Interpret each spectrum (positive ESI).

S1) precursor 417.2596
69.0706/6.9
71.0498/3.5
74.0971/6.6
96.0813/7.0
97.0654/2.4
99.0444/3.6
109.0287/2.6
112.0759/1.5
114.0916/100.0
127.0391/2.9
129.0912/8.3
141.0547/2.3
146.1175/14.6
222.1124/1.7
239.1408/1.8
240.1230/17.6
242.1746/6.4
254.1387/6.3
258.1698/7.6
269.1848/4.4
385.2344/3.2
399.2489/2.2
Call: The ion is C20H37N2O7+. (p = 0.99). It comes off at 5.2 min.
Fragment ions: 258.1698 C13H24NO4+ | 254.1387 C13H20NO4+ | 240.1230 C12H18NO4+ | 146.1175 C7H16NO2+ | 129.0912 C7H13O2+ | 114.0916 C6H12NO+ | 96.0813 C6H10N+ | 74.0971 C4H12N+ | 69.0706 C5H9+

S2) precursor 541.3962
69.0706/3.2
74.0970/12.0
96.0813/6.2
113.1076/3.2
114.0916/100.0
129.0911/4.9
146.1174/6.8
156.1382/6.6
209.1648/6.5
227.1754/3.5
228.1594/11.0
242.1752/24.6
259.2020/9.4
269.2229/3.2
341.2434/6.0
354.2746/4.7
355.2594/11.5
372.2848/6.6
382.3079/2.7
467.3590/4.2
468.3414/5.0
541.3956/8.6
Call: C28H53N4O6+; most likely C28H52N4O6 as [M+H]+. No structure assigned. Class: Fatty Acyls. (p = 0.95). It comes off at 5.5 min.
Fragment ions: 541.3956 C28H53N4O6+ (precursor) | 355.2594 C19H35N2O4+ | 259.2020 C13H27N2O3+ | 242.1752 C13H24NO3+ | 228.1594 C12H22NO3+ | 209.1648 C12H21N2O+ | 156.1382 C9H18NO+ | 146.1174 C7H16NO2+ | 129.0911 C7H13O2+ | 114.0916 C6H12NO+ | 96.0813 C6H10N+ | 74.0970 C4H12N+

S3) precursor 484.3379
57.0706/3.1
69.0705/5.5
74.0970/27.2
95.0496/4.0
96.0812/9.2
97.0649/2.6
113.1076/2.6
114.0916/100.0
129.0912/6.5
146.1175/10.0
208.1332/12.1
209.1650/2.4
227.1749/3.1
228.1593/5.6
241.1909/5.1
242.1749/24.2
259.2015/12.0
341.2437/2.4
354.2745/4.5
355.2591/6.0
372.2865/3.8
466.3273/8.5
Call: C25H46N3O6+; most likely C25H45N3O6 as [M+H]+. No structure assigned. Class: Fatty Acyls. (p = 0.96). It comes off at 5.2 min.
Fragment ions: 355.2591 C19H35N2O4+ | 259.2015 C13H27N2O3+ | 242.1749 C13H24NO3+ | 241.1909 C13H25N2O2+ | 228.1593 C12H22NO3+ | 208.1332 C12H18NO2+ | 146.1175 C7H16NO2+ | 129.0912 C7H13O2+ | 114.0916 C6H12NO+ | 96.0812 C6H10N+ | 95.0496 C6H7O+ | 74.0970 C4H12N+ | 69.0705 C5H9+

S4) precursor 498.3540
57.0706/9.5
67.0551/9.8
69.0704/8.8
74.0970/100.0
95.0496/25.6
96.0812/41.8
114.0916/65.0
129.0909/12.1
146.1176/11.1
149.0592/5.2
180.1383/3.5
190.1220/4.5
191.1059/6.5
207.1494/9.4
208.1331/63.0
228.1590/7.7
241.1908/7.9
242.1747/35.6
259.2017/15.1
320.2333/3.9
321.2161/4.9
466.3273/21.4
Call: C26H48N3O6+; most likely C26H47N3O6 as [M+H]+. No structure assigned. Class: Fatty Acyls. (p = 0.93). It comes off at 6.0 min.
Fragment ions: 259.2017 C13H27N2O3+ | 241.1908 C13H25N2O2+ | 208.1331 C12H18NO2+ | 207.1494 C12H19N2O+ | 146.1176 C7H16NO2+ | 129.0909 C7H13O2+ | 114.0916 C6H12NO+ | 96.0812 C6H10N+ | 95.0496 C6H7O+ | 74.0970 C4H12N+ | 69.0704 C5H9+ | 67.0551 C5H7+ | 57.0706 C4H9+

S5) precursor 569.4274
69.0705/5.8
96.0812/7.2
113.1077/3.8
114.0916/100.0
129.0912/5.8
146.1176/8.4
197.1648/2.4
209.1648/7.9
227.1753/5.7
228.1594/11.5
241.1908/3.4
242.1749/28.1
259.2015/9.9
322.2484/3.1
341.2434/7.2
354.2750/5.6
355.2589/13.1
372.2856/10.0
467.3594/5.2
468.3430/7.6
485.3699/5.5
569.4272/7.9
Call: C30H57N4O6+; most likely C30H56N4O6 as [M+H]+. No structure assigned. Class: Fatty Acyls. (p = 0.99). It comes off at 6.4 min.
Fragment ions: 569.4272 C30H57N4O6+ (precursor) | 485.3699 C25H49N4O5+ | 467.3594 C25H47N4O4+ | 259.2015 C13H27N2O3+ | 242.1749 C13H24NO3+ | 228.1594 C12H22NO3+ | 227.1753 C12H23N2O2+ | 209.1648 C12H21N2O+ | 146.1176 C7H16NO2+ | 129.0912 C7H13O2+ | 114.0916 C6H12NO+ | 96.0812 C6H10N+ | 69.0705 C5H9+
Structure candidates for C30H56N4O6 [M+H]+, most likely first: CCCCC(=O)NCCCCCC(=O)NCCCCCC(=O)NCCCCCC(=O)NCCCCCC(=O)OC (in silico): 14% | something else: 86%

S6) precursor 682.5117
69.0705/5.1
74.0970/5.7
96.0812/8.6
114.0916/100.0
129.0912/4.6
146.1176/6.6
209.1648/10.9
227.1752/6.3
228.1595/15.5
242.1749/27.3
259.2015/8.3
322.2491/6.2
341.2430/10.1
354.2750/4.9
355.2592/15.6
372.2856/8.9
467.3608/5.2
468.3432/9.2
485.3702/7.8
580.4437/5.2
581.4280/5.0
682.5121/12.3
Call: C36H68N5O7+; most likely C36H67N5O7 as [M+H]+. No structure assigned. Class: Fatty Acyls. (p = 0.95). It comes off at 6.5 min.
Fragment ions: 682.5121 C36H68N5O7+ (precursor) | 581.4280 C31H57N4O6+ | 580.4437 C31H58N5O5+ | 485.3702 C25H49N4O5+ | 468.3432 C25H46N3O5+ | 467.3608 C25H47N4O4+ | 341.2430 C16H31N5O3+• | 322.2491 C18H32N3O2+ | 259.2015 C13H27N2O3+ | 242.1749 C13H24NO3+ | 228.1595 C12H22NO3+ | 227.1752 C12H23N2O2+ | 209.1648 C12H21N2O+ | 146.1176 C7H16NO2+ | 129.0912 C7H13O2+ | 114.0916 C6H12NO+ | 96.0812 C6H10N+ | 74.0970 C4H12N+ | 69.0705 C5H9+

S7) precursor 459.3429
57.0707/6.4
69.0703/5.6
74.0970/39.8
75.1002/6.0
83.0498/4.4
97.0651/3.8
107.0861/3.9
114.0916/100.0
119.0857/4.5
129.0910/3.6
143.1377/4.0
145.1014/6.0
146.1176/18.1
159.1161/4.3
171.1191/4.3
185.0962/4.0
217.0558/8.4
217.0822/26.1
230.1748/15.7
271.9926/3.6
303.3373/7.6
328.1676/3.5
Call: The ion is C24H47N2O6+. (p = 0.99). It comes off at 6.0 min.
Fragment ions: 230.1748 C12H24NO3+ | 217.0822 C8H13N2O5+ | 185.0962 C13H13O+ | 146.1176 C7H16NO2+ | 145.1014 C11H13+ | 119.0857 C9H11+ | 114.0916 C6H12NO+ | 83.0498 C5H7O+ | 74.0970 C4H12N+ | 69.0703 C5H9+ | 57.0707 C4H9+
Structure candidates for C12H23NO3 [2M+H]+, most likely first: 6-(hexanoylamino)hexanoic acid, CCCCCC(=O)NCCCCCC(=O)O: 29% | methyl 6-(pentanoylamino)hexanoate, CCCCC(=O)NCCCCCC(=O)OC: 8% | 6-(4-methylpentanoylamino)hexanoic acid, CC(C)CCC(=O)NCCCCCC(=O)O: 6% | 6-(3-methylpentanoylamino)hexanoic acid, CCC(C)CC(=O)NCCCCCC(=O)O: 5% | something else: 52%

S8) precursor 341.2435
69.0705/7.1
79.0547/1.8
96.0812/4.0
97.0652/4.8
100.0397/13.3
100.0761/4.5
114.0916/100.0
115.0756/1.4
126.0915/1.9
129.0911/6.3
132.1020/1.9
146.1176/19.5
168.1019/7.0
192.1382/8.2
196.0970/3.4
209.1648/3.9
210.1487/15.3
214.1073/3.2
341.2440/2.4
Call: The ion is C18H33N2O4+. May be an in-source fragment. (p = 0.99). It comes off at 5.1 min.
Fragment ions: 341.2440 C18H33N2O4+ (precursor) | 210.1487 C12H20NO2+ | 192.1382 C12H18NO+ | 168.1019 C9H14NO2+ | 146.1176 C7H16NO2+ | 129.0911 C7H13O2+ | 114.0916 C6H12NO+ | 100.0761 C5H10NO+ | 100.0397 C4H6NO2+ | 97.0652 C6H9O+ | 96.0812 C6H10N+ | 69.0705 C5H9+

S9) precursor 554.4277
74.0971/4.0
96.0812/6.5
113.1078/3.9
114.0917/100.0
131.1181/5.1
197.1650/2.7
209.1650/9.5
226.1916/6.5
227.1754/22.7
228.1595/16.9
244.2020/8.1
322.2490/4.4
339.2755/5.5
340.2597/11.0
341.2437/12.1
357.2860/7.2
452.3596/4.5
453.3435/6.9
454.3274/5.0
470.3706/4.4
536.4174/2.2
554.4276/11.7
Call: C29H56N5O5+; most likely C29H55N5O5 as [M+H]+. No structure assigned. (p = 0.98). It comes off at 5.0 min.
Fragment ions: 554.4276 C29H56N5O5+ (precursor) | 470.3706 C24H48N5O4+ | 452.3596 C24H46N5O3+ | 357.2860 C18H37N4O3+ | 341.2437 C18H33N2O4+ | 340.2597 C18H34N3O3+ | 339.2755 C18H35N4O2+ | 322.2490 C18H32N3O2+ | 244.2020 C12H26N3O2+ | 228.1595 C12H22NO3+ | 227.1754 C12H23N2O2+ | 226.1916 C12H24N3O+ | 209.1650 C12H21N2O+ | 131.1181 C6H15N2O+ | 114.0917 C6H12NO+ | 96.0812 C6H10N+ | 74.0971 C4H12N+

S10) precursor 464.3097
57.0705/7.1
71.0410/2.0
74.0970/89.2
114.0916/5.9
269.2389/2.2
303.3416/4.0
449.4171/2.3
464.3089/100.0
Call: C23H43N3NaO5+; most likely C23H43N3O5 as [M+Na]+. No structure assigned. Another ion of the same compound would help confirm this. (p = 0.90). It comes off at 5.8 min.
Fragment ions: 464.3089 C23H43N3NaO5+ (precursor) | 114.0916 C6H12NO+ | 74.0970 C4H12N+ | 57.0705 C4H9+

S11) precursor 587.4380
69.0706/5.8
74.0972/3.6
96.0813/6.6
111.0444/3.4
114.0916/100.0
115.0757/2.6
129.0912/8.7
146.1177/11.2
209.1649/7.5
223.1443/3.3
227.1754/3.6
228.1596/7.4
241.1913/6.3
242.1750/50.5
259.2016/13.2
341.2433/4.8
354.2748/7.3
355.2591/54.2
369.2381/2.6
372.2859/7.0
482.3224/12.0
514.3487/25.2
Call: C30H59N4O7+; most likely C30H55N3O7 as [M+NH4]+. No structure assigned. (p = 0.95). It comes off at 6.0 min.
Fragment ions: 514.3487 C26H48N3O7+ | 372.2859 C19H38N3O4+ | 259.2016 C13H27N2O3+ | 242.1750 C13H24NO3+ | 241.1913 C13H25N2O2+ | 228.1596 C12H22NO3+ | 209.1649 C12H21N2O+ | 146.1177 C7H16NO2+ | 129.0912 C7H13O2+ | 114.0916 C6H12NO+ | 96.0813 C6H10N+ | 69.0706 C5H9+

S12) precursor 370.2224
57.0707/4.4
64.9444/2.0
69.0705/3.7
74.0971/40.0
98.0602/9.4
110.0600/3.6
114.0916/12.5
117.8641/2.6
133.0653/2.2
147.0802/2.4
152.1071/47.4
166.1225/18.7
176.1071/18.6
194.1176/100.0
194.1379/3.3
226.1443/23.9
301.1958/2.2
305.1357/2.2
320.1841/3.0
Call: The ion is C19H32NO6+. (p = 0.99). It comes off at 6.6 min.
Fragment ions: 226.1443 C12H20NO3+ | 194.1176 C11H16NO2+ | 176.1071 C11H14NO+ | 166.1225 C10H16NO+ | 152.1071 C9H14NO+ | 114.0916 C6H12NO+ | 98.0602 C5H8NO+ | 74.0971 C4H12N+ | 57.0707 C4H9+

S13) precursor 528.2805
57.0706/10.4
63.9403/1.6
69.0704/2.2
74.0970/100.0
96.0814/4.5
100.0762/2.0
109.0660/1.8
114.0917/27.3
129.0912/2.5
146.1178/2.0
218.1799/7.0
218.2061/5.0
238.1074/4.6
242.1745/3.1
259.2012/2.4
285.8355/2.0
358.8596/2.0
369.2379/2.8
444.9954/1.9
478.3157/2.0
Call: Ion C25H37F3N5O4+; neutral C25H36F3N5O4, RDBE 9; structure open. It comes off at 6.4 min.
Fragment ions: 238.1074 C12H16NO4+ | 114.0917 C6H12NO+ | 96.0814 C6H10N+ | 74.0970 C4H12N+ | 57.0706 C4H9+

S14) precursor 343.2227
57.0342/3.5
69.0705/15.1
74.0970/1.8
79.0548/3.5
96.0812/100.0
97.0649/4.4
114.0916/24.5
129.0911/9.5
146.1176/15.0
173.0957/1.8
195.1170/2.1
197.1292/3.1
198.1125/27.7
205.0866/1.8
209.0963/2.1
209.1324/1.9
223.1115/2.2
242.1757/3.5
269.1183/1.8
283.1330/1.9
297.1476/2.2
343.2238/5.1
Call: C17H31N2O5+; most likely C17H30N2O5 as [M+H]+. No structure assigned. (p = 0.91). It comes off at 5.3 min.
Fragment ions: 343.2238 C17H31N2O5+ (precursor) | 198.1125 C10H16NO3+ | 146.1176 C7H16NO2+ | 129.0911 C7H13O2+ | 114.0916 C6H12NO+ | 97.0649 C6H9O+ | 96.0812 C6H10N+ | 69.0705 C5H9+

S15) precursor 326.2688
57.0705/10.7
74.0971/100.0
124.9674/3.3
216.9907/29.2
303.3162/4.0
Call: The ion is C19H36NO3+. (p = 0.95). It comes off at 8.1 min.
Fragment ions: 74.0971 C4H12N+ | 57.0705 C4H9+

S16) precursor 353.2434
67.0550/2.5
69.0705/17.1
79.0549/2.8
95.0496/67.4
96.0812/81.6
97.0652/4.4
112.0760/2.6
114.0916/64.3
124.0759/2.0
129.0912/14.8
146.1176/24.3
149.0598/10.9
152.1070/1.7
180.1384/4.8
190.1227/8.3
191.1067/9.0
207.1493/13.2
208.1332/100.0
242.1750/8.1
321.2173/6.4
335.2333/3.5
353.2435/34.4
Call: The ion is C19H33N2O4+. (p = 0.99). It comes off at 5.8 min.
Fragment ions: 353.2435 C19H33N2O4+ (precursor) | 321.2173 C18H29N2O3+ | 242.1750 C13H24NO3+ | 208.1332 C12H18NO2+ | 207.1493 C12H19N2O+ | 191.1067 C12H15O2+ | 190.1227 C12H16NO+ | 180.1384 C11H18NO+ | 149.0598 C9H9O2+ | 146.1176 C7H16NO2+ | 129.0912 C7H13O2+ | 114.0916 C6H12NO+ | 97.0652 C6H9O+ | 96.0812 C6H10N+ | 95.0496 C6H7O+ | 69.0705 C5H9+

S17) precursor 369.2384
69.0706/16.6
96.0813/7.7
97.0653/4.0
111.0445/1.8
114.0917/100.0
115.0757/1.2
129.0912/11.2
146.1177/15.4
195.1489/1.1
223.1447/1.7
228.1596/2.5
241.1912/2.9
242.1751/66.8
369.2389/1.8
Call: Best ion formula, uncertain: C19H33N2O5+. (p = 0.80). It comes off at 5.7 min.
Fragment ions: 369.2389 C19H33N2O5+ (precursor) | 242.1751 C13H24NO3+ | 146.1177 C7H16NO2+ | 129.0912 C7H13O2+ | 114.0917 C6H12NO+ | 97.0653 C6H9O+ | 96.0813 C6H10N+ | 69.0706 C5H9+

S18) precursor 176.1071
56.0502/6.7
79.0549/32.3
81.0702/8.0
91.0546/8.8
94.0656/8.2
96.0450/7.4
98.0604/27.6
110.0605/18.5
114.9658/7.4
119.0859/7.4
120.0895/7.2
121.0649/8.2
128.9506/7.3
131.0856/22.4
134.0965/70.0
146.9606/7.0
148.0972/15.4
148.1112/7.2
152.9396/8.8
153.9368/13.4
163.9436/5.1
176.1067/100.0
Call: The ion is C11H14NO+. (p = 1.00). It comes off at 5.4 min.
Fragment ions: 176.1067 C11H14NO+ (precursor) | 134.0965 C9H12N+ | 131.0856 C10H11+ | 121.0649 C8H9O+ | 119.0859 C9H11+ | 110.0605 C6H8NO+ | 98.0604 C5H8NO+ | 96.0450 C5H6NO+ | 94.0656 C6H8N+ | 91.0546 C7H7+ | 81.0702 C6H9+ | 79.0549 C6H7+ | 56.0502 C3H6N+

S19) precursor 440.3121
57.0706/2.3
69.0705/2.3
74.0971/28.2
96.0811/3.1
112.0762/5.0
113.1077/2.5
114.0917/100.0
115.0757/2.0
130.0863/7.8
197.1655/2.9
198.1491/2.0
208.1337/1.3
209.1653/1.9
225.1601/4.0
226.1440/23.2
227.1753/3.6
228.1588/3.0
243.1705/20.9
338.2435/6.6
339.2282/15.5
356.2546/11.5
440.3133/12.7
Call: The ion is C23H42N3O5+. (p = 0.97). It comes off at 5.0 min.
Fragment ions: 440.3133 C23H42N3O5+ (precursor) | 356.2546 C18H34N3O4+ | 339.2282 C18H31N2O4+ | 243.1705 C12H23N2O3+ | 226.1440 C12H20NO3+ | 225.1601 C12H21N2O2+ | 130.0863 C6H12NO2+ | 114.0917 C6H12NO+ | 112.0762 C6H10NO+ | 74.0971 C4H12N+

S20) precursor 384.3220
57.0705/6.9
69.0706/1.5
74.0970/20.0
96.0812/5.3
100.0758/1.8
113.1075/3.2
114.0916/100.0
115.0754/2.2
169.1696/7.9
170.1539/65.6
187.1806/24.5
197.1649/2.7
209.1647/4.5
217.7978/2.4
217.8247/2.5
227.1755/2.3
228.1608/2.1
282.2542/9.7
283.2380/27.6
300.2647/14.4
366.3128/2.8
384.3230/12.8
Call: C21H42N3O3+; most likely C21H41N3O3 as [M+H]+. No structure assigned. Class: Fatty Acyls. (p = 0.99). It comes off at 6.3 min.
Fragment ions: 384.3230 C21H42N3O3+ (precursor) | 300.2647 C16H34N3O2+ | 283.2380 C16H31N2O2+ | 282.2542 C16H32N3O+ | 209.1647 C12H21N2O+ | 187.1806 C10H23N2O+ | 170.1539 C10H20NO+ | 169.1696 C10H21N2+ | 114.0916 C6H12NO+ | 96.0812 C6H10N+ | 74.0970 C4H12N+ | 57.0705 C4H9+

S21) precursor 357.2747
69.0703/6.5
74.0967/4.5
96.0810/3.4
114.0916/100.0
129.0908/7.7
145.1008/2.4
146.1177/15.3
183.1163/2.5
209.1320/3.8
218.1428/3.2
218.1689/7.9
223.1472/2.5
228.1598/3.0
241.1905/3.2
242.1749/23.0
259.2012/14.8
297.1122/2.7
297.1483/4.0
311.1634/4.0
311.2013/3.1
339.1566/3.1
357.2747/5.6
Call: C19H37N2O4+; most likely C19H36N2O4 as [M+H]+. No structure assigned. Class: Fatty Acyls. (p = 0.93). It comes off at 7.0 min.
Fragment ions: 357.2747 C19H37N2O4+ (precursor) | 242.1749 C13H24NO3+ | 146.1177 C7H16NO2+ | 129.0908 C7H13O2+ | 114.0916 C6H12NO+ | 74.0967 C4H12N+ | 69.0703 C5H9+

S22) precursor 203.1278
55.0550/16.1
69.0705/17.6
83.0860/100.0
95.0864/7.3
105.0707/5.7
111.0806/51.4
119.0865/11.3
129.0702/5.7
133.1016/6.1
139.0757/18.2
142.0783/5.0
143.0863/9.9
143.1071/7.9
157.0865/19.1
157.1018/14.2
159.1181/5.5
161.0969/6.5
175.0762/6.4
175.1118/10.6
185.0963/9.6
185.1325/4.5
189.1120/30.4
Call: C10H19O4+; most likely C10H18O4 as [M+H]+. No structure assigned. (p = 0.93). It comes off at 7.5 min.
Fragment ions: 189.1120 C9H17O4+ | 157.0865 C8H13O3+ | 143.1071 C8H15O2+ | 139.0757 C8H11O2+ | 119.0865 C9H11+ | 111.0806 C7H11O+ | 105.0707 C8H9+ | 95.0864 C7H11+ | 83.0860 C6H11+ | 69.0705 C5H9+ | 55.0550 C4H7+
Structure candidates for C10H18O4 [M+H]+, most likely first: 8-ethoxy-8-oxooctanoic acid, CCOC(=O)CCCCCCC(=O)O: 18% | Dimethyl suberate, COC(=O)CCCCCCC(=O)OC: 13% | Sebacic acid, O=C(O)CCCCCCCCC(=O)O: 9% | COC(=O)CCCCCCCC(=O)O: 8% | something else: 52%

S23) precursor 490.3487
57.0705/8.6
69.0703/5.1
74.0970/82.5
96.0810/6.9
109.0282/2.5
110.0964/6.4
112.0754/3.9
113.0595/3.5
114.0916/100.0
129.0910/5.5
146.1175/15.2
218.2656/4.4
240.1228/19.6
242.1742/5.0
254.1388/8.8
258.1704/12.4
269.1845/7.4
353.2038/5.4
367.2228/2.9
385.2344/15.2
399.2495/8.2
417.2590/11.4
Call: The ion is C24H48N3O7+. Another ion of the same compound would help confirm this. (p = 0.96). It comes off at 5.2 min.
Fragment ions: 258.1704 C13H24NO4+ | 254.1388 C13H20NO4+ | 240.1228 C12H18NO4+ | 146.1175 C7H16NO2+ | 129.0910 C7H13O2+ | 114.0916 C6H12NO+ | 110.0964 C7H12N+ | 96.0810 C6H10N+ | 74.0970 C4H12N+ | 69.0703 C5H9+ | 57.0705 C4H9+

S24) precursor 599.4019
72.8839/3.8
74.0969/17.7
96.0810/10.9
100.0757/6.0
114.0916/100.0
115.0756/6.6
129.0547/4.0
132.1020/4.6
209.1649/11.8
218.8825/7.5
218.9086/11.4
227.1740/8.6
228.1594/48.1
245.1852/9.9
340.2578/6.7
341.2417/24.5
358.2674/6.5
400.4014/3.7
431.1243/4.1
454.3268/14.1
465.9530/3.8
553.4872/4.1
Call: C30H55N4O8+; most likely C30H54N4O8 as [M+H]+. No structure assigned. Class: Fatty Acyls. (p = 0.93). It comes off at 5.0 min.
Fragment ions: 228.1594 C12H22NO3+ | 209.1649 C12H21N2O+ | 132.1020 C6H14NO2+ | 115.0756 C6H11O2+ | 114.0916 C6H12NO+ | 100.0757 C5H10NO+ | 96.0810 C6H10N+ | 74.0969 C4H12N+
Structure candidates for C30H54N4O8 [M+H]+, most likely first: O=C(O)CCCCCNC(=O)CCCCCNC(=O)CCCCCNC(=O)CCCCCNC(=O)CCCCC(=O)O: 52% | something else: 48%

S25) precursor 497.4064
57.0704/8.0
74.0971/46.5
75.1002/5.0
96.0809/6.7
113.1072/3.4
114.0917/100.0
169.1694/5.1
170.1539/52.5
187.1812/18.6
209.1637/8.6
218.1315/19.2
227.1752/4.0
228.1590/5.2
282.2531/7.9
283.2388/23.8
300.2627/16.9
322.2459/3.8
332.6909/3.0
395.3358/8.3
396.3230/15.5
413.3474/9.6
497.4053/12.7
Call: C27H53N4O4+; most likely C27H52N4O4 as [M+H]+. No structure assigned. Class: Fatty Acyls. (p = 0.97). It comes off at 6.4 min.
Fragment ions: 497.4053 C27H53N4O4+ (precursor) | 396.3230 C22H42N3O3+ | 283.2388 C16H31N2O2+ | 227.1752 C12H23N2O2+ | 218.1315 C14H18O2+• | 187.1812 C10H23N2O+ | 170.1539 C10H20NO+ | 114.0917 C6H12NO+ | 96.0809 C6H10N+ | 74.0971 C4H12N+ | 57.0704 C4H9+

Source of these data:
Source given for the study: environmental samples
Acquired on: Q Exactive
Preparation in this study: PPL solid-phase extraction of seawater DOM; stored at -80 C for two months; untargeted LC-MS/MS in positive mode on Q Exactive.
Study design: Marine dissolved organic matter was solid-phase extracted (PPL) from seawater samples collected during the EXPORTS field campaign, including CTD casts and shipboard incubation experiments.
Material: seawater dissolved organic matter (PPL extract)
Method: LC-MS/MS positive mode, Q Exactive
Setting: CTD cast seawater
Title: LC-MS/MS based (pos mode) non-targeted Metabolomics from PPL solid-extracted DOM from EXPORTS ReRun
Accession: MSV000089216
